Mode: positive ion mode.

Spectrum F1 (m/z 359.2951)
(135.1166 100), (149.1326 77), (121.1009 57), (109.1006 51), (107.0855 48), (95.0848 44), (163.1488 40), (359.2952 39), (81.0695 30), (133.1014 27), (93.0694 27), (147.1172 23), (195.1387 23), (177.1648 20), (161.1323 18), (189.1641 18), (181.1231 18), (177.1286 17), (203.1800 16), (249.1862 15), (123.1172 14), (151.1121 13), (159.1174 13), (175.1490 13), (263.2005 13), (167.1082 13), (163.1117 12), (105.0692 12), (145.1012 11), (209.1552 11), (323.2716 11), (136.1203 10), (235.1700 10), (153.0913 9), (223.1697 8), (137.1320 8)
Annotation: Composition C24H39O2+; not identified further. Class: Steroids and steroid derivatives. (p = 1.00). It comes off at 5.8 min.
Fragment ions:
  81.0695 = C6H9+
  93.0694 = C7H9+
  95.0848 = C7H11+
  105.0692 = C8H9+
  107.0855 = C8H11+
  109.1006 = C8H13+
  121.1009 = C9H13+
  123.1172 = C9H15+
  133.1014 = C10H13+
  135.1166 = C10H15+
  137.1320 = C10H17+
  145.1012 = C11H13+
  147.1172 = C11H15+
  149.1326 = C11H17+
  151.1121 = C10H15O+
  153.0913 = C9H13O2+
  159.1174 = C12H15+
  161.1323 = C12H17+
  163.1117 = C11H15O+
  163.1488 = C12H19+
  175.1490 = C13H19+
  177.1648 = C13H21+
  181.1231 = C11H17O2+
  189.1641 = C14H21+
  195.1387 = C12H19O2+
  203.1800 = C15H23+
  223.1697 = C14H23O2+
  235.1700 = C15H23O2+
  249.1862 = C16H25O2+
  263.2005 = C17H27O2+ loss of C7H12
  323.2716 = C24H35+ loss of 2 H2O
  359.2952 = C24H39O2+ (precursor)

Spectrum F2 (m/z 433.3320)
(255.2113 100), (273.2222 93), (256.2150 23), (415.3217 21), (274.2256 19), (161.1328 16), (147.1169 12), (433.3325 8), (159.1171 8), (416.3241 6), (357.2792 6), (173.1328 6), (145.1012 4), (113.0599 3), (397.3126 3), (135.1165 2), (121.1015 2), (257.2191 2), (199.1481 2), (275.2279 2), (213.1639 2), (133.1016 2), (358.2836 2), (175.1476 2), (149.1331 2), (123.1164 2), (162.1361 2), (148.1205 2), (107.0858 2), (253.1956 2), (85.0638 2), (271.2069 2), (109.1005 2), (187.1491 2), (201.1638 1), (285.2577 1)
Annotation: Composition C27H45O4+; not identified further. (p = 1.00). It comes off at 5.9 min.
Fragment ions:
  145.1012 = C11H13+
  147.1169 = C11H15+
  159.1171 = C12H15+
  161.1328 = C12H17+
  173.1328 = C13H17+
  255.2113 = C19H27+
  273.2222 = C19H29O+
  357.2792 = C24H37O2+ loss of C3H8O2
  415.3217 = C27H43O3+ loss of H2O
  433.3325 = C27H45O4+ (precursor)

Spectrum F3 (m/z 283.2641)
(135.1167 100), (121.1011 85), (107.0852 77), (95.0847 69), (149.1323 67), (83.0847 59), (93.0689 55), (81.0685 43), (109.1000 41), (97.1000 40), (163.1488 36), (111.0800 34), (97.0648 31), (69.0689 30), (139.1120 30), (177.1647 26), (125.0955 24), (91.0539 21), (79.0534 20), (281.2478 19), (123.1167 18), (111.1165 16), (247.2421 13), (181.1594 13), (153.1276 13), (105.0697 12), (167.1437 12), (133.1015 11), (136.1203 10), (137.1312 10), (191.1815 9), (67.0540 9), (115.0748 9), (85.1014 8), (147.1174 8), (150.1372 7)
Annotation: Composition C18H35O2+; not identified further. Class: Fatty Acyls. (p = 1.00). It comes off at 5.9 min.
Fragment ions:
  67.0540 = C5H7+
  69.0689 = C5H9+
  79.0534 = C6H7+
  83.0847 = C6H11+
  85.1014 = C6H13+
  91.0539 = C7H7+
  93.0689 = C7H9+
  95.0847 = C7H11+
  97.0648 = C6H9O+
  97.1000 = C7H13+
  105.0697 = C8H9+
  107.0852 = C8H11+
  111.0800 = C7H11O+
  111.1165 = C8H15+
  115.0748 = C6H11O2+
  121.1011 = C9H13+
  123.1167 = C9H15+
  125.0955 = C8H13O+
  133.1015 = C10H13+
  135.1167 = C10H15+
  139.1120 = C9H15O+
  147.1174 = C11H15+
  149.1323 = C11H17+
  153.1276 = C10H17O+
  167.1437 = C11H19O+
  181.1594 = C12H21O+
  247.2421 = C18H31+ loss of 2 H2O

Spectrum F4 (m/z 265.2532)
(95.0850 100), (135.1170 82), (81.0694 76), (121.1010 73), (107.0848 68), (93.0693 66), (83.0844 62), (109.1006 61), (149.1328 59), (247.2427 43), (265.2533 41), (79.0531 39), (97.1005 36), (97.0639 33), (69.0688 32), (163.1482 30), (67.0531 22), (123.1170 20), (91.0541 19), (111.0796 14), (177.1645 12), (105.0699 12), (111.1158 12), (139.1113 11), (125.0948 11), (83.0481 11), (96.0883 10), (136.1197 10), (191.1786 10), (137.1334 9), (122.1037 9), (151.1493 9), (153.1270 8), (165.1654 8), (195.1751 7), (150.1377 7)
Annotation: Composition C18H33O+; not identified further. Class: Fatty Acyls. (p = 1.00). It comes off at 6.0 min.
Fragment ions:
  69.0688 = C5H9+
  79.0531 = C6H7+
  81.0694 = C6H9+
  83.0481 = C5H7O+
  83.0844 = C6H11+
  91.0541 = C7H7+
  93.0693 = C7H9+
  95.0850 = C7H11+
  97.0639 = C6H9O+
  97.1005 = C7H13+
  105.0699 = C8H9+
  107.0848 = C8H11+
  109.1006 = C8H13+
  111.0796 = C7H11O+
  111.1158 = C8H15+
  121.1010 = C9H13+
  123.1170 = C9H15+
  135.1170 = C10H15+
  137.1334 = C10H17+
  139.1113 = C9H15O+
  149.1328 = C11H17+
  153.1270 = C10H17O+
  163.1482 = C12H19+
  177.1645 = C13H21+ loss of C5H12O
  191.1786 = C14H23+ loss of C4H10O
  195.1751 = C13H23O+ loss of C5H10
  247.2427 = C18H31+ loss of H2O
  265.2533 = C18H33O+ (precursor)

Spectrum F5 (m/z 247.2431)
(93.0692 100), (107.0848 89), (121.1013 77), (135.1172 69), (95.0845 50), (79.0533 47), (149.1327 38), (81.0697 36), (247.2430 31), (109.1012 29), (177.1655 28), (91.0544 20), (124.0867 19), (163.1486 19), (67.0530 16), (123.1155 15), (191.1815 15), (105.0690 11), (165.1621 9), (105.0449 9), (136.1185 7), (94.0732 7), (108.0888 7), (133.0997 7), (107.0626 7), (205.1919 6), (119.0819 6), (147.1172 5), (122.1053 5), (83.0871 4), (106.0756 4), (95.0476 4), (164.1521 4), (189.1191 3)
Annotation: Composition C18H31+; not identified further. (p = 1.00). It comes off at 6.0 min.
Fragment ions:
  79.0533 = C6H7+
  81.0697 = C6H9+
  91.0544 = C7H7+
  93.0692 = C7H9+
  95.0845 = C7H11+
  105.0690 = C8H9+
  107.0848 = C8H11+
  109.1012 = C8H13+
  121.1013 = C9H13+
  135.1172 = C10H15+
  147.1172 = C11H15+
  149.1327 = C11H17+ loss of C7H14
  163.1486 = C12H19+ loss of C6H12
  247.2430 = C18H31+ (precursor)

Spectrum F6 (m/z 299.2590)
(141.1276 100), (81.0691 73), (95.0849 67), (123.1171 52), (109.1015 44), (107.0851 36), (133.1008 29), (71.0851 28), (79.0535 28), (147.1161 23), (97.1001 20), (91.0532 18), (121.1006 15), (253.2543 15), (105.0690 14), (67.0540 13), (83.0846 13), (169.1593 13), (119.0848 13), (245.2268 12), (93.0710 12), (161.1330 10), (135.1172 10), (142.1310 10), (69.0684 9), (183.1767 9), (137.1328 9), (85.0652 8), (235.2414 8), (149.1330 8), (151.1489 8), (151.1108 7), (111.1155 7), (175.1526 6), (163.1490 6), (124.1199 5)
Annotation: Composition C18H35O3+; not identified further. Class: Fatty Acyls. (p = 1.00). It comes off at 6.1 min.
Fragment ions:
  67.0540 = C5H7+
  71.0851 = C5H11+
  79.0535 = C6H7+
  81.0691 = C6H9+
  83.0846 = C6H11+
  85.0652 = C5H9O+
  91.0532 = C7H7+
  95.0849 = C7H11+
  97.1001 = C7H13+
  105.0690 = C8H9+
  107.0851 = C8H11+
  109.1015 = C8H13+
  119.0848 = C9H11+
  121.1006 = C9H13+
  123.1171 = C9H15+
  133.1008 = C10H13+
  135.1172 = C10H15+
  137.1328 = C10H17+
  141.1276 = C9H17O+
  147.1161 = C11H15+
  149.1330 = C11H17+
  151.1108 = C10H15O+
  151.1489 = C11H19+
  161.1330 = C12H17+
  163.1490 = C12H19+
  169.1593 = C11H21O+
  235.2414 = C17H31+ loss of CH2O2 + H2O
  245.2268 = C18H29+ loss of 3 H2O

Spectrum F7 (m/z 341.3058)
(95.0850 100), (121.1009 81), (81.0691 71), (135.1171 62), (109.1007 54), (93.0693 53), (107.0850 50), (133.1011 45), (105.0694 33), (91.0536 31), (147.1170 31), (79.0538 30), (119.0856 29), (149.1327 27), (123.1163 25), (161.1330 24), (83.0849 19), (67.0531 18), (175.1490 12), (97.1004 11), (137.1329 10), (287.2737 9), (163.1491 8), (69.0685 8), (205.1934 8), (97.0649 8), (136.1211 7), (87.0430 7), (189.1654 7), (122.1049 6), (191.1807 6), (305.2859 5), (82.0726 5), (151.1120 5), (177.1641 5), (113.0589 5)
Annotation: Ion C21H41O3+, likely [M+H]+ of C21H40O3; structure open. (p = 0.92). It comes off at 6.1 min.
Fragment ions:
  79.0538 = C6H7+
  81.0691 = C6H9+
  83.0849 = C6H11+
  87.0430 = C4H7O2+
  91.0536 = C7H7+
  93.0693 = C7H9+
  95.0850 = C7H11+
  97.0649 = C6H9O+
  97.1004 = C7H13+
  105.0694 = C8H9+
  107.0850 = C8H11+
  109.1007 = C8H13+
  113.0589 = C6H9O2+
  119.0856 = C9H11+
  121.1009 = C9H13+
  123.1163 = C9H15+
  133.1011 = C10H13+
  135.1171 = C10H15+
  137.1329 = C10H17+
  147.1170 = C11H15+
  149.1327 = C11H17+
  151.1120 = C10H15O+
  161.1330 = C12H17+
  175.1490 = C13H19+
  177.1641 = C13H21+
  287.2737 = C21H35+ loss of 3 H2O

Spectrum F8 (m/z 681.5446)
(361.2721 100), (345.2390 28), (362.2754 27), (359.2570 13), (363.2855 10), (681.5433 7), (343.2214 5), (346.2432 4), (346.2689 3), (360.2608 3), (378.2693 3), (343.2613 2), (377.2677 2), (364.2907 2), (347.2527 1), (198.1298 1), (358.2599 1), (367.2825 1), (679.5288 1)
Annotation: Composition C42H74NaO5+; not identified further. This ion alone may not settle the call. (p = 0.94). It comes off at 6.3 min.
Fragment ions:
  345.2390 = C20H34NaO3+
  363.2855 = C21H40NaO3+
  681.5433 = C42H74NaO5+ (precursor)

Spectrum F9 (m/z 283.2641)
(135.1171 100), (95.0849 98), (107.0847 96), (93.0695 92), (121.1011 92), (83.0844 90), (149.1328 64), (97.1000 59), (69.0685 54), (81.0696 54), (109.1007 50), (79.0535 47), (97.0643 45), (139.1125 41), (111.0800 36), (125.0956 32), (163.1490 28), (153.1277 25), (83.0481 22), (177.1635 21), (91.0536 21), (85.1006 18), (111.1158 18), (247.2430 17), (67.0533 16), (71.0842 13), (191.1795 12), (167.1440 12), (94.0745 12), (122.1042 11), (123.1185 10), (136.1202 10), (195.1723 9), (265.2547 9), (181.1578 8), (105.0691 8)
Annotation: Ion C18H35O2+, likely [M+H]+ of C18H34O2; structure open. Class: Fatty Acyls. (p = 0.86). It comes off at 6.5 min.
Fragment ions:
  67.0533 = C5H7+
  79.0535 = C6H7+
  81.0696 = C6H9+
  83.0481 = C5H7O+
  83.0844 = C6H11+
  85.1006 = C6H13+
  91.0536 = C7H7+
  93.0695 = C7H9+
  95.0849 = C7H11+
  97.0643 = C6H9O+
  105.0691 = C8H9+
  107.0847 = C8H11+
  109.1007 = C8H13+
  111.0800 = C7H11O+
  111.1158 = C8H15+
  121.1011 = C9H13+
  125.0956 = C8H13O+
  135.1171 = C10H15+
  139.1125 = C9H15O+
  149.1328 = C11H17+
  153.1277 = C10H17O+
  167.1440 = C11H19O+
  181.1578 = C12H21O+
  247.2430 = C18H31+ loss of 2 H2O

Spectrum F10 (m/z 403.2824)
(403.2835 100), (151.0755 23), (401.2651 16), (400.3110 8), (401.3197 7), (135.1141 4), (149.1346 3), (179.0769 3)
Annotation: Not annotated. It comes off at 6.5 min.

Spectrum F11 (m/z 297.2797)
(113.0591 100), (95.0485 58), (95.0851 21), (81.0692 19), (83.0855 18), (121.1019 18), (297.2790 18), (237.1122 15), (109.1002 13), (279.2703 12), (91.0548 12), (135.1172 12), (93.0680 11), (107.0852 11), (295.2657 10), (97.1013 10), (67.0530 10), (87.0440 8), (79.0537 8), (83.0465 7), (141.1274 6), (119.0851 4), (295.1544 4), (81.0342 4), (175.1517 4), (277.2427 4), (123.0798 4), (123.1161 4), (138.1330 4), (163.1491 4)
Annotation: Ion C19H37O2+, likely [M+H]+ of C19H36O2; structure open. (p = 0.82). It comes off at 6.5 min.
Fragment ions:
  79.0537 = C6H7+
  81.0692 = C6H9+
  83.0855 = C6H11+
  87.0440 = C4H7O2+
  91.0548 = C7H7+
  95.0485 = C6H7O+
  95.0851 = C7H11+
  97.1013 = C7H13+
  107.0852 = C8H11+
  109.1002 = C8H13+
  113.0591 = C6H9O2+
  119.0851 = C9H11+
  121.1019 = C9H13+
  135.1172 = C10H15+
  141.1274 = C9H17O+
  297.2790 = C19H37O2+ (precursor)

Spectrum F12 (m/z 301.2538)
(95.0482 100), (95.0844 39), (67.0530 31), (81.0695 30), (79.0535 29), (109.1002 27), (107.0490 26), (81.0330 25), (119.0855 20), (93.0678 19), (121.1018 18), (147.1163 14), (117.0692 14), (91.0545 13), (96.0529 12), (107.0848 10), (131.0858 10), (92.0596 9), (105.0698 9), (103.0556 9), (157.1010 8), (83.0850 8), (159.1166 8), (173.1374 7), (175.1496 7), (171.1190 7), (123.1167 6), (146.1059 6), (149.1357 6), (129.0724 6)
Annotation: Composition C21H33O+; not identified further. (p = 0.99). It comes off at 6.5 min.
Chance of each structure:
  2-[(1E,8Z,11Z)-heptadeca-1,8,11-trienyl]furan, CCCCCC=CCC=CCCCCCC=Cc1ccco1 as [M+H]+: 0.44
  1,4-Epoxy-16-hydroxyheneicos-1,3,12,14-tetraene, CCCCCC(O)C=CC=CCCCCCCCc1ccco1 as [M+H-H2O]+: 0.09
  none of these: 0.47
Fragment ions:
  79.0535 = C6H7+
  81.0330 = C5H5O+
  81.0695 = C6H9+
  83.0850 = C6H11+
  91.0545 = C7H7+
  95.0482 = C6H7O+
  95.0844 = C7H11+
  105.0698 = C8H9+
  107.0490 = C7H7O+
  107.0848 = C8H11+
  109.1002 = C8H13+
  117.0692 = C9H9+
  119.0855 = C9H11+
  121.1018 = C9H13+
  123.1167 = C9H15+
  131.0858 = C10H11+
  147.1163 = C11H15+
  157.1010 = C12H13+
  159.1166 = C12H15+

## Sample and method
Organism or sample type: Homo sapiens
Instrument: maXis
Sample: method: positive polarity, maXis Q-TOF; material: homogenized human fecal material
Dataset: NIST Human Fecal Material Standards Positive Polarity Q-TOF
